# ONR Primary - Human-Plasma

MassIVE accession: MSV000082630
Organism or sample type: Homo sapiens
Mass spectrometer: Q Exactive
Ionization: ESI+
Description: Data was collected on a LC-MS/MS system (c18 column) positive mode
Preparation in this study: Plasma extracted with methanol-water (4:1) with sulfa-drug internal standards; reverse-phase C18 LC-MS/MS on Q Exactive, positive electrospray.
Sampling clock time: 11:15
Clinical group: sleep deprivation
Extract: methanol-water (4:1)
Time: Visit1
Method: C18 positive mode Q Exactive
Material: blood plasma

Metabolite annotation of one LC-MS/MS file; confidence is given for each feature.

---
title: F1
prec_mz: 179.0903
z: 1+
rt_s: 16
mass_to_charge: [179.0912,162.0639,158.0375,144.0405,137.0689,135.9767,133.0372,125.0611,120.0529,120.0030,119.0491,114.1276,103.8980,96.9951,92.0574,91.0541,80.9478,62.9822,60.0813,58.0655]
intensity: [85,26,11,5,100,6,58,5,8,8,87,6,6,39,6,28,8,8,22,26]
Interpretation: Composition C6H12N4NaO+; not identified further. This ion alone may not settle the call. (p = 0.97).
Annotated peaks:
58.0655: C3H8N+
60.0813: C3H10N+
133.0372: C5H6N2NaO+
137.0689: C5H10N2NaO+
162.0639: C6H9N3NaO+
179.0912: precursor

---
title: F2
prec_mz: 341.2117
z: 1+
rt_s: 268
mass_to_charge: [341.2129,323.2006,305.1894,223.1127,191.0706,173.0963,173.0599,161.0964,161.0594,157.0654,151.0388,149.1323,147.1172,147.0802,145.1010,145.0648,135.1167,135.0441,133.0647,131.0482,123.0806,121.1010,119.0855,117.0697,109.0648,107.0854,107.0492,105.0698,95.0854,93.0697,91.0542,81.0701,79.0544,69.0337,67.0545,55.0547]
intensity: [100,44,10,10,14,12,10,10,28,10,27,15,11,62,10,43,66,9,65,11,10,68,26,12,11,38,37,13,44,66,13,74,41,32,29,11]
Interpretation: Composition C22H29O3+; not identified further. (p = 0.99).
Annotated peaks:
55.0547: C4H7+
67.0545: C5H7+
69.0337: C4H5O+
79.0544: C6H7+
81.0701: C6H9+
91.0542: C7H7+
93.0697: C7H9+
95.0854: C7H11+
105.0698: C8H9+
107.0492: C7H7O+
107.0854: C8H11+
109.0648: C7H9O+
117.0697: C9H9+
119.0855: C9H11+
121.1010: C9H13+
123.0806: C8H11O+
131.0482: C9H7O+
133.0647: C9H9O+
135.0441: C8H7O2+
135.1167: C10H15+
145.0648: C10H9O+
145.1010: C11H13+
147.0802: C10H11O+
147.1172: C11H15+
149.1323: C11H17+
151.0388: C8H7O3+
157.0654: C11H9O+
161.0594: C10H9O2+
161.0964: C11H13O+
173.0599: C11H9O2+
173.0963: C12H13O+
191.0706: C11H11O3+
305.1894: C22H25O+
323.2006: C22H27O2+
341.2129: precursor

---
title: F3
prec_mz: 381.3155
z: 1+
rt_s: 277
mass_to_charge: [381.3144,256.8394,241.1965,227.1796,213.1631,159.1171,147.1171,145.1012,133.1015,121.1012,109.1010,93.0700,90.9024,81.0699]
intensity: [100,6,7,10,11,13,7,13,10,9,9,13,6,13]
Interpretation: Composition C27H41O+; not identified further. Class: Steroids and steroid derivatives. (p = 0.92).
Annotated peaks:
81.0699: C6H9+
93.0700: C7H9+
109.1010: C8H13+
121.1012: C9H13+
133.1015: C10H13+
145.1012: C11H13+
147.1171: C11H15+
159.1171: C12H15+
213.1631: C16H21+
227.1796: C17H23+
381.3144: precursor

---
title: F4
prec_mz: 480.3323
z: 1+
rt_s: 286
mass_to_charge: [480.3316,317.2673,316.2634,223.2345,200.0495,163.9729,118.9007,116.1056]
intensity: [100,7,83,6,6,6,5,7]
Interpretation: Composition C27H46NO6+; not identified further. (p = 0.94).
Annotated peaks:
316.2634: C21H34NO+
480.3316: precursor

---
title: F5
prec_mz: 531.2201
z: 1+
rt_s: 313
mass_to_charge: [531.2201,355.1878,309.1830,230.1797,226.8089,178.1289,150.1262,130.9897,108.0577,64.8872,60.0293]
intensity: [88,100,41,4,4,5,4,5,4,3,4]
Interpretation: Composition C26H36NaO10+; not identified further. (p = 0.90).
Annotated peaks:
309.1830: C19H26NaO2+
355.1878: C20H28NaO4+
531.2201: precursor

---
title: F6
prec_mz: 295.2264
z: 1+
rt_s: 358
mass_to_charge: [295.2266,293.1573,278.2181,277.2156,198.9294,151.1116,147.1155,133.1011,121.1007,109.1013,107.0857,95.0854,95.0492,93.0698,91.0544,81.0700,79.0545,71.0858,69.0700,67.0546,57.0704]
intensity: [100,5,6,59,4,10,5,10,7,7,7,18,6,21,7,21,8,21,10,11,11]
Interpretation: C18H30O3, [M+H]+: FA 18:3;O or an isomer (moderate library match). Only the carbons, unsaturation and extra oxygens of the chain are known. (fatty acid).
Annotated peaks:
57.0704: C4H9+
67.0546: C5H7+
69.0700: C5H9+
71.0858: C5H11+
79.0545: C6H7+
81.0700: C6H9+
91.0544: C7H7+
93.0698: C7H9+
95.0492: C6H7O+
95.0854: C7H11+
107.0857: C8H11+
109.1013: C8H13+
121.1007: C9H13+
133.1011: C10H13+
151.1116: C10H15O+
277.2156: C18H29O2+
295.2266: precursor
